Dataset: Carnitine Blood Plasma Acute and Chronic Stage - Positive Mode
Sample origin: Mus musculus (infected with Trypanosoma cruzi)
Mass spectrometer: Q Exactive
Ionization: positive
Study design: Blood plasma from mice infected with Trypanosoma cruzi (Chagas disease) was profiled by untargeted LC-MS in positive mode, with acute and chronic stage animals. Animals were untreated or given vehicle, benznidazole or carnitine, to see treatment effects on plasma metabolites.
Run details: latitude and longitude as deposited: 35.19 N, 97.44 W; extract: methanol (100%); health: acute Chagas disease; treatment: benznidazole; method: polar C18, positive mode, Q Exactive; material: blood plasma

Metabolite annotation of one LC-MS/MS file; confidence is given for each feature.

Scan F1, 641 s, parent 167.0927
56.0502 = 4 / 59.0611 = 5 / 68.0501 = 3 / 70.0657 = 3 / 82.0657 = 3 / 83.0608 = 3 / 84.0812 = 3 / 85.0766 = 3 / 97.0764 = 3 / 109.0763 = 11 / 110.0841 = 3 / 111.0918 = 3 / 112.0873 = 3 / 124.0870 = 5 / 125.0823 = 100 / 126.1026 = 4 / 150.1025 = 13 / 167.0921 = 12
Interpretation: Ion C7H11N4O+, likely [M+H]+ of C7H10N4O; structure open. Class: Organonitrogen compounds. (p = 0.91).
Peak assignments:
m/z 59.0611 C2H7N2+ loss of C5H4N2O
m/z 109.0763 C6H9N2+ loss of CH2N2O
m/z 124.0870 C6H10N3+ loss of HNCO
m/z 125.0823 C5H9N4+ loss of C2H2O
m/z 167.0921 C7H11N4O+ (precursor)
Possible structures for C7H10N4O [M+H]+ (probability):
CC(=O)Nc1nc(C)nc(C)n1 (in silico) (9%)
CC(=O)Nc1nnc(C)c(C)n1 (in silico) (5%)
N-(4-amino-2-methylpyrimidin-5-yl)acetamide, CC(=O)Nc1cnc(C)nc1N (4%)
other (82%)

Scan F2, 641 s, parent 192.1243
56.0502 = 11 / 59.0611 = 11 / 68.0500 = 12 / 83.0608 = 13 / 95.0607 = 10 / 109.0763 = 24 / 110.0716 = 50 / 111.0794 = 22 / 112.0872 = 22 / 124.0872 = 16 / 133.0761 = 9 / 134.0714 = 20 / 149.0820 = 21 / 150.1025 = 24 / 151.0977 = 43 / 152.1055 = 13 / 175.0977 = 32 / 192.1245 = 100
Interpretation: Composition C9H14N5+; not identified further. (p = 1.00).
Peak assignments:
m/z 56.0502 C3H6N+ loss of C6H8N4
m/z 59.0611 C2H7N2+ loss of C7H7N3
m/z 68.0500 C4H6N+ loss of C5H8N4
m/z 83.0608 C4H7N2+ loss of C5H7N3
m/z 95.0607 C5H7N2+ loss of C4H7N3
m/z 109.0763 C6H9N2+ loss of C3H5N3
m/z 110.0716 C5H8N3+ loss of C4H6N2
m/z 112.0872 C5H10N3+ loss of C4H4N2
m/z 124.0872 C6H10N3+ loss of C3H4N2
m/z 133.0761 C8H9N2+ loss of CH5N3
m/z 134.0714 C7H8N3+ loss of C2H6N2
m/z 149.0820 C7H9N4+ loss of C2H5N
m/z 150.1025 C8H12N3+ loss of CH2N2
m/z 151.0977 C7H11N4+ loss of C2H3N
m/z 152.1055 C7H12N4+•
m/z 175.0977 C9H11N4+ loss of NH3
m/z 192.1245 C9H14N5+ (precursor)

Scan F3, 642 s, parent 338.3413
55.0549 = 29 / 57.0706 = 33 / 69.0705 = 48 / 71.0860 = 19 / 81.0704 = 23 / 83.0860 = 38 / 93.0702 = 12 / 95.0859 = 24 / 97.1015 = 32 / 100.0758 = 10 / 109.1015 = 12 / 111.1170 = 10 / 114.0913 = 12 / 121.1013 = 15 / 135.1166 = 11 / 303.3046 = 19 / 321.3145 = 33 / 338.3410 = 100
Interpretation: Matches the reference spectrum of FA 22:1 amide: C22H43NO, ion [M+H]+. (fatty acid amide).
Peak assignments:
m/z 55.0549 C4H7+
m/z 57.0706 C4H9+
m/z 69.0705 C5H9+
m/z 71.0860 C5H11+
m/z 81.0704 C6H9+
m/z 83.0860 C6H11+
m/z 93.0702 C7H9+
m/z 95.0859 C7H11+
m/z 97.1015 C7H13+
m/z 100.0758 C5H10NO+
m/z 109.1015 C8H13+
m/z 111.1170 C8H15+
m/z 114.0913 C6H12NO+
m/z 121.1013 C9H13+
m/z 135.1166 C10H15+
m/z 303.3046 C22H39+ loss of H2O + NH3
m/z 338.3410 C22H44NO+ (precursor)

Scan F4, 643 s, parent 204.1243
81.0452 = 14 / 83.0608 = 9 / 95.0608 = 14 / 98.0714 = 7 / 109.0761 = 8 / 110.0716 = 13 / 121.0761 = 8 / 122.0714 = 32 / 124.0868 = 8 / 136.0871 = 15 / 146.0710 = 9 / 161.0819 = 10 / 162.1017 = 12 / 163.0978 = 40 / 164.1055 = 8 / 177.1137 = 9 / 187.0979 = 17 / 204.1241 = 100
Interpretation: Composition C10H14N5+; not identified further. (p = 1.00).
Peak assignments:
m/z 81.0452 C4H5N2+ loss of C6H9N3
m/z 83.0608 C4H7N2+ loss of C6H7N3
m/z 95.0608 C5H7N2+ loss of C5H7N3
m/z 98.0714 C4H8N3+ loss of C6H6N2
m/z 109.0761 C6H9N2+ loss of C4H5N3
m/z 110.0716 C5H8N3+ loss of C5H6N2
m/z 121.0761 C7H9N2+ loss of C3H5N3
m/z 122.0714 C6H8N3+ loss of C4H6N2
m/z 124.0868 C6H10N3+ loss of C4H4N2
m/z 136.0871 C7H10N3+ loss of C3H4N2
m/z 146.0710 C8H8N3+ loss of C2H6N2
m/z 161.0819 C8H9N4+ loss of C2H5N
m/z 163.0978 C8H11N4+ loss of C2H3N
m/z 164.1055 C8H12N4+•
m/z 187.0979 C10H11N4+ loss of NH3
m/z 204.1241 C10H14N5+ (precursor)

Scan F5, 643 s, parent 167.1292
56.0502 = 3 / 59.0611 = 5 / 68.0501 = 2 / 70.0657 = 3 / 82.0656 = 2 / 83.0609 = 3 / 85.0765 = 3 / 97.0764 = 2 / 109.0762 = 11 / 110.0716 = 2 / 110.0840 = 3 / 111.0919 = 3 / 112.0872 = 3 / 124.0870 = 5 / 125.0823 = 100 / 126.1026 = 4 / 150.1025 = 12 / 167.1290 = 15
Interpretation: Composition C8H15N4+; not identified further. (p = 1.00).
Peak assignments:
m/z 59.0611 C2H7N2+ loss of C6H8N2
m/z 109.0762 C6H9N2+ loss of C2H6N2
m/z 124.0870 C6H10N3+ loss of C2H5N
m/z 125.0823 C5H9N4+ loss of C3H6
m/z 126.1026 C6H12N3+ loss of C2H3N
m/z 150.1025 C8H12N3+ loss of NH3
m/z 167.1290 C8H15N4+ (precursor)

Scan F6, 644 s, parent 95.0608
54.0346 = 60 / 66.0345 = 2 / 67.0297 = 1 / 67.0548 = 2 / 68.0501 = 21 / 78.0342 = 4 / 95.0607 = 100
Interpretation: Composition C5H7N2+; not identified further. (p = 1.00).
Peak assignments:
m/z 54.0346 C3H4N+ loss of C2H3N
m/z 68.0501 C4H6N+ loss of HCN
m/z 78.0342 C5H4N+ loss of NH3
m/z 95.0607 C5H7N2+ (precursor)

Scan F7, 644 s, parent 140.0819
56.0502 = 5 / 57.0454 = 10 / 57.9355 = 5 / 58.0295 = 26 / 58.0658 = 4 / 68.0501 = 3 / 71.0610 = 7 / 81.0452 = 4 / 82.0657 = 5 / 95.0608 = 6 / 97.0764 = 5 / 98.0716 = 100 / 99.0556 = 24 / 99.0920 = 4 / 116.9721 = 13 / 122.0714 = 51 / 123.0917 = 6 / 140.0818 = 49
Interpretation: Composition C6H10N3O+; not identified further. (p = 0.99).
Peak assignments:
m/z 56.0502 C3H6N+ loss of C3H4N2O
m/z 57.0454 C2H5N2+ loss of C4H5NO
m/z 58.0295 C2H4NO+ loss of C4H6N2
m/z 71.0610 C3H7N2+ loss of C3H3NO
m/z 82.0657 C5H8N+ loss of CH2N2O
m/z 95.0608 C5H7N2+ loss of CH3NO
m/z 97.0764 C5H9N2+ loss of HNCO
m/z 98.0716 C4H8N3+ loss of C2H2O
m/z 99.0556 C4H7N2O+ loss of C2H3N
m/z 122.0714 C6H8N3+ loss of H2O
m/z 140.0818 C6H10N3O+ (precursor)

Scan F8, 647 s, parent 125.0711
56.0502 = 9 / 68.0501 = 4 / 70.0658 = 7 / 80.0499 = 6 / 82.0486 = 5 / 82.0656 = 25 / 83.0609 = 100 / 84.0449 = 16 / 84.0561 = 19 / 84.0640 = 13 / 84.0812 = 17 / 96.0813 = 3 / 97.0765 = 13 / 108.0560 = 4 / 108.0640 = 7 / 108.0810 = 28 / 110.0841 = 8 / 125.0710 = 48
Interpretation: Composition C6H9N2O+; not identified further. (p = 0.98).
Peak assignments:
m/z 56.0502 C3H6N+ loss of C3H3NO
m/z 68.0501 C4H6N+ loss of C2H3NO
m/z 70.0658 C4H8N+ loss of C2HNO
m/z 80.0499 C5H6N+ loss of CH3NO
m/z 82.0656 C5H8N+ loss of HNCO
m/z 83.0609 C4H7N2+ loss of C2H2O
m/z 84.0449 C4H6NO+ loss of C2H3N
m/z 97.0765 C5H9N2+ loss of CO
m/z 125.0710 C6H9N2O+ (precursor)

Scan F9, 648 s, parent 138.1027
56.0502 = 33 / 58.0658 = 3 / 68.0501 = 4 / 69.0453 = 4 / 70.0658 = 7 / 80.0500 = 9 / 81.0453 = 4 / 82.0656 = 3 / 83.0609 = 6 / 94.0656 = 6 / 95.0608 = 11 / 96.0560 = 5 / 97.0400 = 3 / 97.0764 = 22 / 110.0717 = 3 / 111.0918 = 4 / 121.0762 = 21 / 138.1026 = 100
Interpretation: Composition C7H12N3+; not identified further. (p = 1.00).
Peak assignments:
m/z 56.0502 C3H6N+ loss of C4H6N2
m/z 58.0658 C3H8N+ loss of C4H4N2
m/z 68.0501 C4H6N+ loss of C3H6N2
m/z 69.0453 C3H5N2+ loss of C4H7N
m/z 70.0658 C4H8N+ loss of C3H4N2
m/z 80.0500 C5H6N+ loss of C2H6N2
m/z 81.0453 C4H5N2+ loss of C3H7N
m/z 82.0656 C5H8N+ loss of C2H4N2
m/z 83.0609 C4H7N2+ loss of C3H5N
m/z 94.0656 C6H8N+ loss of CH4N2
m/z 95.0608 C5H7N2+ loss of C2H5N
m/z 96.0560 C4H6N3+ loss of C3H6
m/z 97.0764 C5H9N2+ loss of C2H3N
m/z 110.0717 C5H8N3+ loss of C2H4
m/z 111.0918 C6H11N2+ loss of HCN
m/z 121.0762 C7H9N2+ loss of NH3
m/z 138.1026 C7H12N3+ (precursor)

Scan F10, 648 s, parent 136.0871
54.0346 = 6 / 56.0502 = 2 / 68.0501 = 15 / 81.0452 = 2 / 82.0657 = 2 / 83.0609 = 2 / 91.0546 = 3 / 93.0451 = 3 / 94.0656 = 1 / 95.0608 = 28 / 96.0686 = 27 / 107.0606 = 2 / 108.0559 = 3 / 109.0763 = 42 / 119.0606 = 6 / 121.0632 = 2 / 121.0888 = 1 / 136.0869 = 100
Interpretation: Composition C7H10N3+; not identified further. (p = 1.00).
Peak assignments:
m/z 54.0346 C3H4N+ loss of C4H6N2
m/z 56.0502 C3H6N+ loss of C4H4N2
m/z 68.0501 C4H6N+ loss of C3H4N2
m/z 81.0452 C4H5N2+ loss of C3H5N
m/z 82.0657 C5H8N+ loss of C2H2N2
m/z 83.0609 C4H7N2+ loss of C3H3N
m/z 93.0451 C5H5N2+ loss of C2H5N
m/z 95.0608 C5H7N2+ loss of C2H3N
m/z 107.0606 C6H7N2+ loss of CH3N
m/z 108.0559 C5H6N3+ loss of C2H4
m/z 109.0763 C6H9N2+ loss of HCN
m/z 119.0606 C7H7N2+ loss of NH3
m/z 136.0869 C7H10N3+ (precursor)

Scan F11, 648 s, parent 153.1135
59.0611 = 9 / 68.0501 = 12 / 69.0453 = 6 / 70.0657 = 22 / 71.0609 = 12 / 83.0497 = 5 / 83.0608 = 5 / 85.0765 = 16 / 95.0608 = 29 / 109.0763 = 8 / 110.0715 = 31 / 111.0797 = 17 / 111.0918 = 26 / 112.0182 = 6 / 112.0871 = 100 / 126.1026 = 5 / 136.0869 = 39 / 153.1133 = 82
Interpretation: Composition C7H13N4+; not identified further. (p = 0.94).
Peak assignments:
m/z 59.0611 C2H7N2+ loss of C5H6N2
m/z 68.0501 C4H6N+ loss of C3H7N3
m/z 69.0453 C3H5N2+ loss of C4H8N2
m/z 70.0657 C4H8N+ loss of C3H5N3
m/z 71.0609 C3H7N2+ loss of C4H6N2
m/z 83.0608 C4H7N2+ loss of C3H6N2
m/z 85.0765 C4H9N2+ loss of C3H4N2
m/z 95.0608 C5H7N2+ loss of C2H6N2
m/z 109.0763 C6H9N2+ loss of CH4N2
m/z 110.0715 C5H8N3+ loss of C2H5N
m/z 111.0918 C6H11N2+ loss of CH2N2
m/z 112.0871 C5H10N3+ loss of C2H3N
m/z 126.1026 C6H12N3+ loss of HCN
m/z 136.0869 C7H10N3+ loss of NH3
m/z 153.1133 C7H13N4+ (precursor)

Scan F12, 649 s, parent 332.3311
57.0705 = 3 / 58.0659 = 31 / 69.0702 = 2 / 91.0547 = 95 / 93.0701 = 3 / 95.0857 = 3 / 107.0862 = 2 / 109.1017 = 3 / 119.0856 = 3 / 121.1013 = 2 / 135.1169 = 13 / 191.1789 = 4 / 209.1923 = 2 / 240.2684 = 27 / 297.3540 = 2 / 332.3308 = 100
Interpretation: Composition C23H42N+; not identified further. Class: Benzene and substituted derivatives. (p = 1.00).
Peak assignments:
m/z 58.0659 C3H8N+
m/z 91.0547 C7H7+
m/z 135.1169 C10H15+ loss of C13H27N
m/z 240.2684 C16H34N+ loss of C7H8
m/z 332.3308 C23H42N+ (precursor)

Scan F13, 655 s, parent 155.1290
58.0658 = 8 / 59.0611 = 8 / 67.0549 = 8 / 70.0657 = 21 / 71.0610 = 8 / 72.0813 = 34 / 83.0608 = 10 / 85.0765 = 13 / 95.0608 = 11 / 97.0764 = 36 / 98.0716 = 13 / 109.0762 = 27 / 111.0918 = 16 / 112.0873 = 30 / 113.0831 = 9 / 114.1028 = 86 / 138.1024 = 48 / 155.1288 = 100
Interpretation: Composition C7H15N4+; not identified further. (p = 1.00).
Peak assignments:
m/z 58.0658 C3H8N+ loss of C4H7N3
m/z 59.0611 C2H7N2+ loss of C5H8N2
m/z 67.0549 C5H7+ loss of C2H8N4
m/z 70.0657 C4H8N+ loss of C3H7N3
m/z 71.0610 C3H7N2+ loss of C4H8N2
m/z 72.0813 C4H10N+ loss of C3H5N3
m/z 83.0608 C4H7N2+ loss of C3H8N2
m/z 85.0765 C4H9N2+ loss of C3H6N2
m/z 95.0608 C5H7N2+ loss of C2H8N2
m/z 97.0764 C5H9N2+ loss of C2H6N2
m/z 98.0716 C4H8N3+ loss of C3H7N
m/z 109.0762 C6H9N2+ loss of CH6N2
m/z 111.0918 C6H11N2+ loss of CH4N2
m/z 112.0873 C5H10N3+ loss of C2H5N
m/z 113.0831 C4H9N4+ loss of C3H6
m/z 114.1028 C5H12N3+ loss of C2H3N
m/z 138.1024 C7H12N3+ loss of NH3
m/z 155.1288 C7H15N4+ (precursor)

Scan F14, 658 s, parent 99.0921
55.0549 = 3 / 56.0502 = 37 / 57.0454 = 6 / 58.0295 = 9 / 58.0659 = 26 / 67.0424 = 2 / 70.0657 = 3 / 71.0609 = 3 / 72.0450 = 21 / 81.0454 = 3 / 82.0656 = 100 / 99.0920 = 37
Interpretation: Composition C5H11N2+; not identified further. (p = 0.99).
Peak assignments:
m/z 56.0502 C3H6N+ loss of C2H5N
m/z 57.0454 C2H5N2+ loss of C3H6
m/z 58.0659 C3H8N+ loss of C2H3N
m/z 82.0656 C5H8N+ loss of NH3
m/z 99.0920 C5H11N2+ (precursor)

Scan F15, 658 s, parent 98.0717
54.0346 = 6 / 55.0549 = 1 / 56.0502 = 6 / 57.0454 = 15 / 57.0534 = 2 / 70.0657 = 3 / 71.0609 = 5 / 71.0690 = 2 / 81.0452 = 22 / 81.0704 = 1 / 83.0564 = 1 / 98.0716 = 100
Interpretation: Composition C4H8N3+; not identified further. (p = 1.00).
Peak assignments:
m/z 54.0346 C3H4N+ loss of CH4N2
m/z 56.0502 C3H6N+ loss of CH2N2
m/z 57.0454 C2H5N2+ loss of C2H3N
m/z 71.0609 C3H7N2+ loss of HCN
m/z 81.0452 C4H5N2+ loss of NH3
m/z 98.0716 C4H8N3+ (precursor)

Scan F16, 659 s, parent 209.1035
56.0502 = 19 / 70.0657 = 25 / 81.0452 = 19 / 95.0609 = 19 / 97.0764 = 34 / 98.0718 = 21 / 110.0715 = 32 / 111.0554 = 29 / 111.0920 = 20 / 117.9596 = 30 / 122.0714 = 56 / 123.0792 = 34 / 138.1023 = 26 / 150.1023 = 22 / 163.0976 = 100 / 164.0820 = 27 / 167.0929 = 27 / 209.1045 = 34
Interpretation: Composition C9H13N4O2+; not identified further. (p = 0.99).
Peak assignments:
m/z 56.0502 C3H6N+ loss of C6H7N3O2
m/z 70.0657 C4H8N+ loss of C5H5N3O2
m/z 81.0452 C4H5N2+ loss of C5H8N2O2
m/z 95.0609 C5H7N2+ loss of C4H6N2O2
m/z 97.0764 C5H9N2+ loss of C4H4N2O2
m/z 98.0718 C4H8N3+ loss of C5H5NO2
m/z 110.0715 C5H8N3+ loss of C4H5NO2
m/z 111.0554 C5H7N2O+ loss of C4H6N2O
m/z 111.0920 C6H11N2+ loss of C3H2N2O2
m/z 122.0714 C6H8N3+ loss of C3H5NO2
m/z 123.0792 C6H9N3+•
m/z 138.1023 C7H12N3+ loss of C2HNO2
m/z 150.1023 C8H12N3+ loss of CHNO2
m/z 163.0976 C8H11N4+ loss of CH2O2
m/z 164.0820 C8H10N3O+ loss of CH3NO
m/z 167.0929 C7H11N4O+ loss of C2H2O
m/z 209.1045 C9H13N4O2+ (precursor)
Possible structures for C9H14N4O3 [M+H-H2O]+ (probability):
Carnosine, NCCC(=O)NC(Cc1cnc[nH]1)C(=O)O (22%)
other (78%)

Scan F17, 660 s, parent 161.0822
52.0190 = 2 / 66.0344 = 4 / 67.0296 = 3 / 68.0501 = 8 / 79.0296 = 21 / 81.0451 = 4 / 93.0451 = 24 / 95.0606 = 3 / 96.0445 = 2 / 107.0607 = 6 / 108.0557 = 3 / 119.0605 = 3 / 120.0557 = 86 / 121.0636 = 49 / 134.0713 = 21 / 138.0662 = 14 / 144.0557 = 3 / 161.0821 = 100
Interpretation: Composition C8H9N4+; not identified further. (p = 1.00).
Peak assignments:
m/z 66.0344 C4H4N+ loss of C4H5N3
m/z 68.0501 C4H6N+ loss of C4H3N3
m/z 79.0296 C4H3N2+ loss of C4H6N2
m/z 81.0451 C4H5N2+ loss of C4H4N2
m/z 93.0451 C5H5N2+ loss of C3H4N2
m/z 107.0607 C6H7N2+ loss of C2H2N2
m/z 120.0557 C6H6N3+ loss of C2H3N
m/z 121.0636 C6H7N3+•
m/z 134.0713 C7H8N3+ loss of HCN
m/z 161.0821 C8H9N4+ (precursor)

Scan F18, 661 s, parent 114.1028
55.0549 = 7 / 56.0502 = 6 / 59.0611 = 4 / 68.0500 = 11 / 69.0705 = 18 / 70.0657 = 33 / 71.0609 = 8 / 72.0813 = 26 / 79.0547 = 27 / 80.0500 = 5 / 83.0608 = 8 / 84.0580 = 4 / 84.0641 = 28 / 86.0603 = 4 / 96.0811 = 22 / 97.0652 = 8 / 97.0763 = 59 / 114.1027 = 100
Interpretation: Composition C5H12N3+; not identified further. (p = 0.99).
Peak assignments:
m/z 55.0549 C4H7+ loss of CH5N3
m/z 56.0502 C3H6N+ loss of C2H6N2
m/z 59.0611 C2H7N2+ loss of C3H5N
m/z 68.0500 C4H6N+ loss of CH6N2
m/z 70.0657 C4H8N+ loss of CH4N2
m/z 71.0609 C3H7N2+ loss of C2H5N
m/z 72.0813 C4H10N+ loss of CH2N2
m/z 83.0608 C4H7N2+ loss of CH5N
m/z 97.0763 C5H9N2+ loss of NH3
m/z 114.1027 C5H12N3+ (precursor)

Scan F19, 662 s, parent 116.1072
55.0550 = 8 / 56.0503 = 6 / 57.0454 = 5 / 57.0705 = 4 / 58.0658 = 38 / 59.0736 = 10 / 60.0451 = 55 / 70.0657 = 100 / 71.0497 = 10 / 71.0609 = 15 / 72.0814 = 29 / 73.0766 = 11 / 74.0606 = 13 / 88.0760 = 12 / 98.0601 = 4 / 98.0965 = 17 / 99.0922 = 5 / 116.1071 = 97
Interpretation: Composition C6H14NO+; not identified further. (p = 1.00).
Peak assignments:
m/z 55.0550 C4H7+ loss of C2H7NO
m/z 56.0503 C3H6N+ loss of C3H8O
m/z 57.0705 C4H9+ loss of C2H5NO
m/z 58.0658 C3H8N+ loss of C3H6O
m/z 60.0451 C2H6NO+ loss of C4H8
m/z 70.0657 C4H8N+ loss of C2H6O
m/z 71.0497 C4H7O+ loss of C2H7N
m/z 72.0814 C4H10N+ loss of C2H4O
m/z 74.0606 C3H8NO+ loss of C3H6
m/z 88.0760 C4H10NO+ loss of C2H4
m/z 98.0965 C6H12N+ loss of H2O
m/z 116.1071 C6H14NO+ (precursor)

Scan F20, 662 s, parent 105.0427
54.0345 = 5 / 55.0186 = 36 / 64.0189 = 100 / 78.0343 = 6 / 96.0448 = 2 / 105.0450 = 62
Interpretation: Composition C6H5N2+; not identified further. (p = 0.91).
Peak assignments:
m/z 64.0189 C4H2N+ loss of C2H3N
m/z 78.0343 C5H4N+ loss of HCN
m/z 105.0450 C6H5N2+ (precursor)

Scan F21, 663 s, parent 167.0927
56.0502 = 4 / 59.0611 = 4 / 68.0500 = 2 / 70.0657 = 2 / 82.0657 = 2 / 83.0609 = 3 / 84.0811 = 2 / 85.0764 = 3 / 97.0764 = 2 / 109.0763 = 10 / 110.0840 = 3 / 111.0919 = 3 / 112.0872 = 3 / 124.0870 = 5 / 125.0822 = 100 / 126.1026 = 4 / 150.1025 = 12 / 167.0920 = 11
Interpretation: Ion C7H11N4O+, likely [M+H]+ of C7H10N4O; structure open. Class: Organonitrogen compounds. (p = 0.91).
Peak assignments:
m/z 59.0611 C2H7N2+ loss of C5H4N2O
m/z 109.0763 C6H9N2+ loss of CH2N2O
m/z 124.0870 C6H10N3+ loss of HNCO
m/z 125.0822 C5H9N4+ loss of C2H2O
m/z 167.0920 C7H11N4O+ (precursor)
Possible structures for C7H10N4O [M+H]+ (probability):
CC(=O)Nc1nc(C)nc(C)n1 (in silico) (9%)
CC(=O)Nc1nnc(C)c(C)n1 (in silico) (5%)
N-(4-amino-2-methylpyrimidin-5-yl)acetamide, CC(=O)Nc1cnc(C)nc1N (4%)
other (82%)

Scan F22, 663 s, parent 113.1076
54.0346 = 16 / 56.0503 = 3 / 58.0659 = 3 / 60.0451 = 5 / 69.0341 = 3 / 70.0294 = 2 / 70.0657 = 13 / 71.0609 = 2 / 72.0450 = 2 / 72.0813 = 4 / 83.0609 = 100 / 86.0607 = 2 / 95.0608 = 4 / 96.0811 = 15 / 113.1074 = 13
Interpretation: Ion C6H13N2+, likely [M+H]+ of C6H12N2; structure open. (p = 0.96).
Peak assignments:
m/z 54.0346 C3H4N+ loss of C3H9N
m/z 70.0657 C4H8N+ loss of C2H5N
m/z 72.0813 C4H10N+ loss of C2H3N
m/z 83.0609 C4H7N2+ loss of C2H6
m/z 96.0811 C6H10N+ loss of NH3
m/z 113.1074 C6H13N2+ (precursor)

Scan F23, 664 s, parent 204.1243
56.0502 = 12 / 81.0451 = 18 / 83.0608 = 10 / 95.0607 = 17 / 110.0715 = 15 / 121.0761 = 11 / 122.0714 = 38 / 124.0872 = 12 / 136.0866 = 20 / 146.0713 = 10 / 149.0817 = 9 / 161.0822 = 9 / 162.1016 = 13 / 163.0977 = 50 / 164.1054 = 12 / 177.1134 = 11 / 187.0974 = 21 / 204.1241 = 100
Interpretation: Composition C10H14N5+; not identified further. (p = 1.00).
Peak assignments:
m/z 56.0502 C3H6N+ loss of C7H8N4
m/z 81.0451 C4H5N2+ loss of C6H9N3
m/z 83.0608 C4H7N2+ loss of C6H7N3
m/z 95.0607 C5H7N2+ loss of C5H7N3
m/z 110.0715 C5H8N3+ loss of C5H6N2
m/z 121.0761 C7H9N2+ loss of C3H5N3
m/z 122.0714 C6H8N3+ loss of C4H6N2
m/z 124.0872 C6H10N3+ loss of C4H4N2
m/z 136.0866 C7H10N3+ loss of C3H4N2
m/z 146.0713 C8H8N3+ loss of C2H6N2
m/z 149.0817 C7H9N4+ loss of C3H5N
m/z 161.0822 C8H9N4+ loss of C2H5N
m/z 163.0977 C8H11N4+ loss of C2H3N
m/z 164.1054 C8H12N4+•
m/z 187.0974 C10H11N4+ loss of NH3
m/z 204.1241 C10H14N5+ (precursor)

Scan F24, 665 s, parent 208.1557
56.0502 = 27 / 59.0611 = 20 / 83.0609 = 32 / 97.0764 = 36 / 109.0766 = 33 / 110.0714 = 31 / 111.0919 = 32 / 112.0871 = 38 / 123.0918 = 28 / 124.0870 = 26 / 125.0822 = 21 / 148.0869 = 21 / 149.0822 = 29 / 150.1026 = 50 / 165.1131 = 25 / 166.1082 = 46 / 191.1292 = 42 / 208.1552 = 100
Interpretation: Composition C10H18N5+; not identified further. (p = 0.92).
Peak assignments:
m/z 56.0502 C3H6N+ loss of C7H12N4
m/z 59.0611 C2H7N2+ loss of C8H11N3
m/z 83.0609 C4H7N2+ loss of C6H11N3
m/z 97.0764 C5H9N2+ loss of C5H9N3
m/z 109.0766 C6H9N2+ loss of C4H9N3
m/z 110.0714 C5H8N3+ loss of C5H10N2
m/z 111.0919 C6H11N2+ loss of C4H7N3
m/z 112.0871 C5H10N3+ loss of C5H8N2
m/z 123.0918 C7H11N2+ loss of C3H7N3
m/z 124.0870 C6H10N3+ loss of C4H8N2
m/z 125.0822 C5H9N4+ loss of C5H9N
m/z 148.0869 C8H10N3+ loss of C2H8N2
m/z 149.0822 C7H9N4+ loss of C3H9N
m/z 150.1026 C8H12N3+ loss of C2H6N2
m/z 165.1131 C8H13N4+ loss of C2H5N
m/z 166.1082 C7H12N5+ loss of C3H6
m/z 191.1292 C10H15N4+ loss of NH3
m/z 208.1552 C10H18N5+ (precursor)

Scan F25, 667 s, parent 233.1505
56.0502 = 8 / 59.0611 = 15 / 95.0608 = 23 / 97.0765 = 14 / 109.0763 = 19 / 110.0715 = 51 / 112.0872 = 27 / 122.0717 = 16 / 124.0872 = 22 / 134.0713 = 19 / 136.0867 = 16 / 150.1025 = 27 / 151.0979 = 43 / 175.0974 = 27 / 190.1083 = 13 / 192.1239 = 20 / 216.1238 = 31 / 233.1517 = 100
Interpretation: Composition C11H17N6+; not identified further. This ion alone may not settle the call. (p = 0.98).
Peak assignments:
m/z 56.0502 C3H6N+ loss of C8H11N5
m/z 59.0611 C2H7N2+ loss of C9H10N4
m/z 95.0608 C5H7N2+ loss of C6H10N4
m/z 97.0765 C5H9N2+ loss of C6H8N4
m/z 109.0763 C6H9N2+ loss of C5H8N4
m/z 110.0715 C5H8N3+ loss of C6H9N3
m/z 112.0872 C5H10N3+ loss of C6H7N3
m/z 122.0717 C6H8N3+ loss of C5H9N3
m/z 124.0872 C6H10N3+ loss of C5H7N3
m/z 134.0713 C7H8N3+ loss of C4H9N3
m/z 136.0867 C7H10N3+ loss of C4H7N3
m/z 150.1025 C8H12N3+ loss of C3H5N3
m/z 151.0979 C7H11N4+ loss of C4H6N2
m/z 175.0974 C9H11N4+ loss of C2H6N2
m/z 190.1083 C9H12N5+ loss of C2H5N
m/z 233.1517 C11H17N6+ (precursor)

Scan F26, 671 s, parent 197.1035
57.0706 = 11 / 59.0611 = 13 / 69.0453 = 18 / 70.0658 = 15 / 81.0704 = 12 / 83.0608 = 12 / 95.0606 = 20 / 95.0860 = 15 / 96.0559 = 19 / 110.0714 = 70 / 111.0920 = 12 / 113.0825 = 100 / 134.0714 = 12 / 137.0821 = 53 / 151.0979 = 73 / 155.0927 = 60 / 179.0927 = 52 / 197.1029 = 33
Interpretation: Ion formula probably C8H13N4O2+. (p = 0.77).
Peak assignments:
m/z 57.0706 C4H9+ loss of C4H4N4O2
m/z 59.0611 C2H7N2+ loss of C6H6N2O2
m/z 69.0453 C3H5N2+ loss of C5H8N2O2
m/z 70.0658 C4H8N+ loss of C4H5N3O2
m/z 81.0704 C6H9+ loss of C2H4N4O2
m/z 83.0608 C4H7N2+ loss of C4H6N2O2
m/z 95.0606 C5H7N2+ loss of C3H6N2O2
m/z 96.0559 C4H6N3+ loss of C4H7NO2
m/z 110.0714 C5H8N3+ loss of C3H5NO2
m/z 111.0920 C6H11N2+ loss of C2H2N2O2
m/z 113.0825 C4H9N4+ loss of C4H4O2
m/z 134.0714 C7H8N3+ loss of CH5NO2
m/z 137.0821 C6H9N4+ loss of C2H4O2
m/z 151.0979 C7H11N4+ loss of CH2O2
m/z 155.0927 C6H11N4O+ loss of C2H2O
m/z 179.0927 C8H11N4O+ loss of H2O
m/z 197.1029 C8H13N4O2+ (precursor)

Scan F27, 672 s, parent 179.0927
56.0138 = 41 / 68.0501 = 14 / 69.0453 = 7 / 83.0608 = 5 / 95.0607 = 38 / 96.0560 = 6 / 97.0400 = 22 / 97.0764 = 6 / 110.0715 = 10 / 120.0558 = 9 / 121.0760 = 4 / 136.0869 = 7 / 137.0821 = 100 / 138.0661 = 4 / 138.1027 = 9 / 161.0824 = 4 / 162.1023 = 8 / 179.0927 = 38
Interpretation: Composition C8H11N4O+; not identified further. (p = 0.97).
Peak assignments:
m/z 56.0138 C2H2NO+ loss of C6H9N3
m/z 68.0501 C4H6N+ loss of C4H5N3O
m/z 69.0453 C3H5N2+ loss of C5H6N2O
m/z 83.0608 C4H7N2+ loss of C4H4N2O
m/z 95.0607 C5H7N2+ loss of C3H4N2O
m/z 96.0560 C4H6N3+ loss of C4H5NO
m/z 97.0400 C4H5N2O+ loss of C4H6N2
m/z 97.0764 C5H9N2+ loss of C3H2N2O
m/z 110.0715 C5H8N3+ loss of C3H3NO
m/z 120.0558 C6H6N3+ loss of C2H5NO
m/z 121.0760 C7H9N2+ loss of CH2N2O
m/z 136.0869 C7H10N3+ loss of HNCO
m/z 137.0821 C6H9N4+ loss of C2H2O
m/z 138.0661 C6H8N3O+ loss of C2H3N
m/z 161.0824 C8H9N4+ loss of H2O
m/z 179.0927 C8H11N4O+ (precursor)

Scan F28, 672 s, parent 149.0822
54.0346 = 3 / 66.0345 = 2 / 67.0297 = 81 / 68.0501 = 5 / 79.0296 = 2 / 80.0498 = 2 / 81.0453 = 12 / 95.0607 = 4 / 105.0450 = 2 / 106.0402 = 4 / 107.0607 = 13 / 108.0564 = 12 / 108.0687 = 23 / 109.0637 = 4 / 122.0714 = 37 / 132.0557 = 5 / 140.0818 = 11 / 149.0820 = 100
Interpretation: Composition C7H9N4+; not identified further. (p = 1.00).
Peak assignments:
m/z 67.0297 C3H3N2+ loss of C4H6N2
m/z 68.0501 C4H6N+ loss of C3H3N3
m/z 81.0453 C4H5N2+ loss of C3H4N2
m/z 95.0607 C5H7N2+ loss of C2H2N2
m/z 106.0402 C5H4N3+ loss of C2H5N
m/z 107.0607 C6H7N2+ loss of CH2N2
m/z 108.0564 C5H6N3+ loss of C2H3N
m/z 108.0687 C6H8N2+•
m/z 122.0714 C6H8N3+ loss of HCN
m/z 132.0557 C7H6N3+ loss of NH3
m/z 149.0820 C7H9N4+ (precursor)

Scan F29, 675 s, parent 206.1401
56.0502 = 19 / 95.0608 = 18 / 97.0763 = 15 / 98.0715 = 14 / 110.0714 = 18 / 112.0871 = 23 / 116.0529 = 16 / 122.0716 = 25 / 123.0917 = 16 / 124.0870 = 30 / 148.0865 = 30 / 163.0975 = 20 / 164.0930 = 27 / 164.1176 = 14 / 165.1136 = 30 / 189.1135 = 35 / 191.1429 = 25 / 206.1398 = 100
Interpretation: Composition C10H16N5+; not identified further. (p = 0.94).
Peak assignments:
m/z 56.0502 C3H6N+ loss of C7H10N4
m/z 95.0608 C5H7N2+ loss of C5H9N3
m/z 97.0763 C5H9N2+ loss of C5H7N3
m/z 98.0715 C4H8N3+ loss of C6H8N2
m/z 110.0714 C5H8N3+ loss of C5H8N2
m/z 112.0871 C5H10N3+ loss of C5H6N2
m/z 122.0716 C6H8N3+ loss of C4H8N2
m/z 123.0917 C7H11N2+ loss of C3H5N3
m/z 124.0870 C6H10N3+ loss of C4H6N2
m/z 148.0865 C8H10N3+ loss of C2H6N2
m/z 163.0975 C8H11N4+ loss of C2H5N
m/z 164.0930 C7H10N5+ loss of C3H6
m/z 165.1136 C8H13N4+ loss of C2H3N
m/z 189.1135 C10H13N4+ loss of NH3
m/z 206.1398 C10H16N5+ (precursor)
